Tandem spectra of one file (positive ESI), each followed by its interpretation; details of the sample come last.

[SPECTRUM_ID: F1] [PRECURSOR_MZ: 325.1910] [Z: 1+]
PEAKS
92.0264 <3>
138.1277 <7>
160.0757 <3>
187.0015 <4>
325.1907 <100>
The ion is C20H25N2O2+.

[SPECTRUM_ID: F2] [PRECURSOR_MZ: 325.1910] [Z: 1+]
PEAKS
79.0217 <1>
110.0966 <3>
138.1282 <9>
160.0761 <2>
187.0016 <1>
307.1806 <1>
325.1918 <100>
The ion is C20H25N2O2+.

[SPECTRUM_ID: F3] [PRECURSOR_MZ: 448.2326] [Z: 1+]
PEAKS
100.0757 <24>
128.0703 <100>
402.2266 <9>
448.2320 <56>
The ion is C24H34NO7+.

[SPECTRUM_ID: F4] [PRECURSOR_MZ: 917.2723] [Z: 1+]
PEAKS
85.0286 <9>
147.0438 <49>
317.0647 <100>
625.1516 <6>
The ion is C43H49O22+. Class: Flavonoids.

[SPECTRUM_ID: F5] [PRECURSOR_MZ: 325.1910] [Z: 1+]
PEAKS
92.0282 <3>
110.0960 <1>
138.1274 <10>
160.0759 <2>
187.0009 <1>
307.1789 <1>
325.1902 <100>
The ion is C20H25N2O2+.

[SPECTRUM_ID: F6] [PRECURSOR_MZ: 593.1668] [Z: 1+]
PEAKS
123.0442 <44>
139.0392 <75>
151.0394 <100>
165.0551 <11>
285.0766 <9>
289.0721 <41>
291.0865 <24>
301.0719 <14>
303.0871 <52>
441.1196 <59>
C31H29O12+; most likely C31H28O12 as [M+H]+. No structure assigned. Class: Flavonoids.
Structure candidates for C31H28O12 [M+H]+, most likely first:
8,8'-Methylenebiscatechin, Oc1ccc(C2Oc3c(Cc4c(O)cc(O)c5c4OC(c4ccc(O)c(O)c4)C(O)C5)c(O)cc(O)c3CC2O)cc1O 0.10
Oc1ccc(C2Oc3cc(O)c(Cc4c(O)cc(O)c5c4OC(c4ccc(O)c(O)c4)C(O)C5)c(O)c3CC2O)cc1O 0.09
Oc1ccc(C2Oc3cc(O)c(Cc4c(O)cc5c(c4O)CC(O)C(c4ccc(O)c(O)c4)O5)c(O)c3CC2O)cc1O 0.08
something else 0.73

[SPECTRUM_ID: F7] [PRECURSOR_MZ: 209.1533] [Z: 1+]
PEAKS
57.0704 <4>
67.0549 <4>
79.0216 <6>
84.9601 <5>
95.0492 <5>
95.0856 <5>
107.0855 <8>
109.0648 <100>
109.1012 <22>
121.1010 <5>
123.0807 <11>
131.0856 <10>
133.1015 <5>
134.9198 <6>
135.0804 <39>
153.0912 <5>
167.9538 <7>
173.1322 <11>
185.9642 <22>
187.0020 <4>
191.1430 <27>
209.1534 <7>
The ion is C13H21O2+.

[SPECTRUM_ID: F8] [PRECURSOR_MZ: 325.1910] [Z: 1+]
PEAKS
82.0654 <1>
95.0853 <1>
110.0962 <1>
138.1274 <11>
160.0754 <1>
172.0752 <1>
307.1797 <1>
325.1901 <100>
The ion is C20H25N2O2+.

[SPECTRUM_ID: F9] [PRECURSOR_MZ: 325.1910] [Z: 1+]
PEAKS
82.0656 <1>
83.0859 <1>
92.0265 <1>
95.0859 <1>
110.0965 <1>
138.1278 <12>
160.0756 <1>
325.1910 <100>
The ion is C20H25N2O2+.

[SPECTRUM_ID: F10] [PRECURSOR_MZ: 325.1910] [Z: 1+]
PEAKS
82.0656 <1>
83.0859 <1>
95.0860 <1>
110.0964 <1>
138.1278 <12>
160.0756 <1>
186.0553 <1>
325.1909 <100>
The ion is C20H25N2O2+.

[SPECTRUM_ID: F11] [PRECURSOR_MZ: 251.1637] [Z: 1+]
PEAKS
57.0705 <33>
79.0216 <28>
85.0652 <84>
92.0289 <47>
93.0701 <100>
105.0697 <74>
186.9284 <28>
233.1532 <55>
The ion is C15H23O3+.

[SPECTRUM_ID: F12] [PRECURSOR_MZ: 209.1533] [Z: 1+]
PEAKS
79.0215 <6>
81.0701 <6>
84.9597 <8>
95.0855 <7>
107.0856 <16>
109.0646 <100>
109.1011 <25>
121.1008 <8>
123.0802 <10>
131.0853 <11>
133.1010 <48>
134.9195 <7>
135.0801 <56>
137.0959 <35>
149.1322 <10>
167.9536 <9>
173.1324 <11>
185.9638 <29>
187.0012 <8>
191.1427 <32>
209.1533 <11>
The ion is C13H21O2+.

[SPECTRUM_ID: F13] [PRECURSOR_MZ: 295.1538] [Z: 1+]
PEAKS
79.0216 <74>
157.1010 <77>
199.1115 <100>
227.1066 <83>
The ion is C16H23O5+.

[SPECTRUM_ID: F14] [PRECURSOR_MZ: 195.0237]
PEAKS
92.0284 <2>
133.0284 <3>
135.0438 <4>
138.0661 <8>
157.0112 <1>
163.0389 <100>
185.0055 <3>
Unknown.

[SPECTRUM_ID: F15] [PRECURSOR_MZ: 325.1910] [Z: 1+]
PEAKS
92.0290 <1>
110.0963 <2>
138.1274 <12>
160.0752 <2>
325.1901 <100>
The ion is C20H25N2O2+.

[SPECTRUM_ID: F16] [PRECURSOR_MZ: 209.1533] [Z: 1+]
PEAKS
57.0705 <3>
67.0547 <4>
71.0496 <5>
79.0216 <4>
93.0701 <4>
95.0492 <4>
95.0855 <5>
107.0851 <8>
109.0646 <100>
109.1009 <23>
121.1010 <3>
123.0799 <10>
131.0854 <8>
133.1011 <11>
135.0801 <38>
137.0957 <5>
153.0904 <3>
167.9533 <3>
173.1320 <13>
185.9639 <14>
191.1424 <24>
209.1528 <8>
The ion is C13H21O2+.

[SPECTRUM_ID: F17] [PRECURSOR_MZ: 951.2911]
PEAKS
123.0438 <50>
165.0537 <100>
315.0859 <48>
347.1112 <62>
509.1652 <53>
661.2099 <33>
Not annotated.

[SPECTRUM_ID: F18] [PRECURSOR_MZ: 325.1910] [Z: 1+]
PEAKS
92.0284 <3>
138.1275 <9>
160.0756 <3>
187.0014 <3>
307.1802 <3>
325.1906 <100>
The ion is C20H25N2O2+.
